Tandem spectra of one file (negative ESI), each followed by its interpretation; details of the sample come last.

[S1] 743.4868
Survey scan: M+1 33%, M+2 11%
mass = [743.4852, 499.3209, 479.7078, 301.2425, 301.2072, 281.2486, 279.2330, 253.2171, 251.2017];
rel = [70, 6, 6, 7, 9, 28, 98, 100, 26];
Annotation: Likely formula C40H73O10P ([M-H]-, ion C40H72O10P-). Class: Glycerophospholipids. Confidence 1.00. Elutes at 378 s. Collision energy 25.
Peak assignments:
  251.2017 C16H27O2-
  253.2171 C16H29O2-
  279.2330 C18H31O2-
  281.2486 C18H33O2-
  743.4852 C40H72O10P- (precursor)

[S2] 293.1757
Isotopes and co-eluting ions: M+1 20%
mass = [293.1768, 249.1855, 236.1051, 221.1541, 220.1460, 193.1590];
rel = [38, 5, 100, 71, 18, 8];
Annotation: Likely formula C17H26O4 ([M-H]-, ion C17H25O4-). Confidence 0.97. Elutes at 377 s. Collision energy 25.
Chance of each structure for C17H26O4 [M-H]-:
  0.36 CC(C)(C)C1=CC(O)(CCC(=O)O)C=C(C(C)(C)C)C1=O
  0.04 CCOC(=O)C1=CC(O)(C(C)(C)C)C(=O)C(C(C)(C)C)=C1
  0.04 (3,5-ditert-butyl-4-hydroxyphenyl) 3-hydroxypropanoate, CC(C)(C)c1cc(OC(=O)CCO)cc(C(C)(C)C)c1O
  0.56 other
Peak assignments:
  193.1590 C13H21O-
  220.1460 C14H20O2-•
  221.1541 C14H21O2-
  236.1051 C13H16O4-•
  249.1855 C16H25O2-
  293.1768 C17H25O4- (precursor)

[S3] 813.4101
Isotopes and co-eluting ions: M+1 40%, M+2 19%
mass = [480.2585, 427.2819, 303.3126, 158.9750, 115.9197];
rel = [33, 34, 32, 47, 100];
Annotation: Not annotated. Elutes at 385 s. Collision energy 25.

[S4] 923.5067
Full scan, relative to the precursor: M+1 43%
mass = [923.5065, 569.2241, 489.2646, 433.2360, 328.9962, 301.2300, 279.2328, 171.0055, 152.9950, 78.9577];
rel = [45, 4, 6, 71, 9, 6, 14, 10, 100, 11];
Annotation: C45H82O15P2, seen as [M-H]-: *OCC(O)COP(=O)(O)OCC(O)COP(=O)(O)OCC(O)CO* with * = 2 chains, 36:4 in total. Elutes at 380 s. Collision energy 25.
Peak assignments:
  152.9950 C3H6O5P-
  171.0055 C3H8O6P-
  279.2328 C18H31O2-
  433.2360 C21H38O7P-
  489.2646 C31H37O5-
  923.5065 C45H81O15P2- (precursor)

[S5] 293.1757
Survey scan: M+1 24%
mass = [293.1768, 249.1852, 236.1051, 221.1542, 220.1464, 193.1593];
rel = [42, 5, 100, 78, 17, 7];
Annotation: The ion is C17H25O4-. Confidence 1.00. Elutes at 370 s. Collision energy 25.
Peak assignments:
  193.1593 C13H21O-
  220.1464 C14H20O2-•
  221.1542 C14H21O2-
  236.1051 C13H16O4-•
  249.1852 C16H25O2-
  293.1768 C17H25O4- (precursor)

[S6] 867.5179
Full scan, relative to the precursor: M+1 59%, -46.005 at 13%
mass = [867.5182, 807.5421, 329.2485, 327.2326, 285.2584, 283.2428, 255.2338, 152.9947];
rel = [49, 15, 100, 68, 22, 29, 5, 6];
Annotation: Fragments are those of a phosphatidylglycerol (or its isomer BMP). Mass fits PG 22:5_22:6, C50H77O10P, as [M-H]-. Chain lengths come from the fragments; sn-positions and double-bond positions are open. Elutes at 374 s. Collision energy 25.
Peak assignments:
  283.2428 C21H31-
  285.2584 C21H33-
  327.2326 C22H31O2-
  329.2485 C22H33O2-
  867.5182 C50H76O10P- (precursor)

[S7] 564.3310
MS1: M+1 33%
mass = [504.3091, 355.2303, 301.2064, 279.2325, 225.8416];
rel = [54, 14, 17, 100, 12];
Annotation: Lipid: LPC 18:2 (C26H50NO7P, [M+HCOO]-). Elutes at 372 s. Collision energy 25.
Peak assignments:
  279.2325 C18H31O2-
  504.3091 C25H47NO7P-

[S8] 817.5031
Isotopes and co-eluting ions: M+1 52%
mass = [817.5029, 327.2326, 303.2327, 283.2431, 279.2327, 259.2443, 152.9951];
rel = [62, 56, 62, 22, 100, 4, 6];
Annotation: phosphatidylglycerol (or its isomer BMP); PG 40:8; C46H75O10P; [M-H]-. Elutes at 369 s. Collision energy 25.
Peak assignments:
  152.9951 C3H6O5P-
  279.2327 C18H31O2-
  283.2431 C21H31-
  303.2327 C20H31O2-
  327.2326 C22H31O2-
  817.5029 C46H74O10P- (precursor)

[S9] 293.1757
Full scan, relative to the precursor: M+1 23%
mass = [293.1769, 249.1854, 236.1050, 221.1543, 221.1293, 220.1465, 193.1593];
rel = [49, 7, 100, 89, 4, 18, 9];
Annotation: The ion is C17H25O4-. Confidence 1.00. Elutes at 384 s. Collision energy 25.
Peak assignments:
  193.1593 C13H21O-
  220.1465 C14H20O2-•
  221.1543 C14H21O2-
  236.1050 C13H16O4-•
  249.1854 C16H25O2-
  293.1769 C17H25O4- (precursor)

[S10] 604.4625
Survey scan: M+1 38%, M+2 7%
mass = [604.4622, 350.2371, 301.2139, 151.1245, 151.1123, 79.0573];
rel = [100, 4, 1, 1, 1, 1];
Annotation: Unknown. Elutes at 376 s. Collision energy 25.

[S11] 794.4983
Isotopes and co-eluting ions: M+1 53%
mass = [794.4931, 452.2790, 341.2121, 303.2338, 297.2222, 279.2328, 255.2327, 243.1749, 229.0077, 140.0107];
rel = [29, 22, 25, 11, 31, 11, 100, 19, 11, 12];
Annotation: Level 3: C43H74NO10P | [M-H]- | PE 38:6;O2 or isomer. Only the total of carbons and double bonds is known. (phosphatidylethanolamine). Elutes at 369 s. Collision energy 25.
Peak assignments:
  255.2327 C16H31O2-
  297.2222 C21H29O-
  341.2121 C22H29O3-
  794.4931 C43H73NO10P- (precursor)

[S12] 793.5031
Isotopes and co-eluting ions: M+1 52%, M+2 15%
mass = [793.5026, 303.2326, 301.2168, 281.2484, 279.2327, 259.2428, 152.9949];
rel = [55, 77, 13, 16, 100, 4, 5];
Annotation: Lipid: PG 18:2_20:4 (C44H75O10P, [M-H]-). Double-bond positions are not determined. Elutes at 382 s. Collision energy 25.
Peak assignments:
  152.9949 C3H6O5P-
  259.2428 C19H31-
  279.2327 C18H31O2-
  281.2484 C18H33O2-
  301.2168 C20H29O2-
  303.2326 C20H31O2-
  793.5026 C44H74O10P- (precursor)

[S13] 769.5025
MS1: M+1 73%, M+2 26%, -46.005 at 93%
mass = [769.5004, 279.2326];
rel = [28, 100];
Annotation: phosphatidylglycerol (or its isomer BMP); PG 18:2_18:2; C42H75O10P; [M-H]-. Double-bond positions are not determined. Elutes at 382 s. Collision energy 25.
Peak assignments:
  279.2326 C18H31O2-
  769.5004 C42H74O10P- (precursor)

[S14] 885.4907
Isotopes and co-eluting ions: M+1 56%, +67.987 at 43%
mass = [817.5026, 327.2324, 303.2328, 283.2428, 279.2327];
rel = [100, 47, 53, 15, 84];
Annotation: Ion formula probably C47H75NaO12P-. Elutes at 366 s. Collision energy 25.
Peak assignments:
  279.2327 C18H31O2-
  283.2428 C21H31-
  303.2328 C20H31O2-
  327.2324 C22H31O2-
  817.5026 C46H74O10P-

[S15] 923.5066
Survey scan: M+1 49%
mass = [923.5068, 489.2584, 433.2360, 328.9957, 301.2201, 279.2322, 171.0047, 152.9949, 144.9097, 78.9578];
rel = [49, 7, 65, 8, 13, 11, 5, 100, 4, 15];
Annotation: Level 3: C45H82O15P2 | [M-H]- | *OCC(O)COP(=O)(O)OCC(O)COP(=O)(O)OCC(O)CO* with * = 2 chains, 36:4 in total or isomer. Only the total of carbons and double bonds is known. Elutes at 373 s. Collision energy 25.
Peak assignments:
  152.9949 C3H6O5P-
  279.2322 C18H31O2-
  433.2360 C21H38O7P-
  489.2584 C38H33-
  923.5068 C45H81O15P2- (precursor)

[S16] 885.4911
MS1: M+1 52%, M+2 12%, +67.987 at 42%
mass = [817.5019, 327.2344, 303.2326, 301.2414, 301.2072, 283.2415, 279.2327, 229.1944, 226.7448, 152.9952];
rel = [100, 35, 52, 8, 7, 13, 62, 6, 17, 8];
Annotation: Unknown. Elutes at 373 s. Collision energy 25.

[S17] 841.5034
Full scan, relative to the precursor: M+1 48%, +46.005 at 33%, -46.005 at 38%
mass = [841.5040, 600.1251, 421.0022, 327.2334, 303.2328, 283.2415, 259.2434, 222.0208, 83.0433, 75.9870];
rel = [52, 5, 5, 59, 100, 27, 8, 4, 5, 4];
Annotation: The ion is C48H74O10P-. Class: Glycerophospholipids. Confidence 1.00. Elutes at 367 s. Collision energy 25.
Peak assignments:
  259.2434 C19H31-
  303.2328 C20H31O2-
  327.2334 C22H31O2-
  841.5040 C48H74O10P- (precursor)

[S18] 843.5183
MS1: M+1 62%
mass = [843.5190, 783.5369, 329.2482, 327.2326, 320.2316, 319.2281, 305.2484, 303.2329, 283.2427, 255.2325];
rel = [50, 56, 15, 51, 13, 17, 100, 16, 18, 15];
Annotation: [M-H]- of PG 20:3_22:6, C48H77O10P (rule-based lipid annotation). Elutes at 381 s. Collision energy 25.
Peak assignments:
  255.2325 C16H31O2-
  283.2427 C21H31-
  303.2329 C20H31O2-
  305.2484 C20H33O2-
  319.2281 C20H31O3-
  327.2326 C22H31O2-
  329.2482 C22H33O2-
  843.5190 C48H76O10P- (precursor)

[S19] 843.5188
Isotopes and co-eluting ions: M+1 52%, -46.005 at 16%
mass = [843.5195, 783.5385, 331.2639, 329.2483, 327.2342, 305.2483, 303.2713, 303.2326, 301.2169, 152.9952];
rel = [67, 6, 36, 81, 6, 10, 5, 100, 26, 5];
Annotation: [M-H]- of PG 20:4_22:5, C48H77O10P (rule-based lipid annotation). Elutes at 374 s. Collision energy 25.
Peak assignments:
  152.9952 C3H6O5P-
  301.2169 C20H29O2-
  303.2326 C20H31O2-
  305.2483 C20H33O2-
  329.2483 C22H33O2-
  331.2639 C22H35O2-
  843.5195 C48H76O10P- (precursor)

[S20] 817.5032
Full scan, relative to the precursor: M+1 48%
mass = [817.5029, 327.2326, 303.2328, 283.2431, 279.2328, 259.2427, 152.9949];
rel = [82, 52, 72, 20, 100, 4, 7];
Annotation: Lipid: PG 40:8 (C46H75O10P, [M-H]-). Sum composition; the individual chains are not resolved. Possibly an in-source product of S16. Elutes at 376 s. Collision energy 25.
Peak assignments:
  152.9949 C3H6O5P-
  259.2427 C19H31-
  279.2328 C18H31O2-
  283.2431 C21H31-
  303.2328 C20H31O2-
  327.2326 C22H31O2-
  817.5029 C46H74O10P- (precursor)

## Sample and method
Organism or sample type: Mus musculus
Instrument: Thermo Q Exactive Plus Orbitrap
Time: 3 h NAC
Treatment: 24 h fasting then N-acetylcysteine
Material: liver
Genotype: wild type
Method: negative mode, reversed phase C18
Sample: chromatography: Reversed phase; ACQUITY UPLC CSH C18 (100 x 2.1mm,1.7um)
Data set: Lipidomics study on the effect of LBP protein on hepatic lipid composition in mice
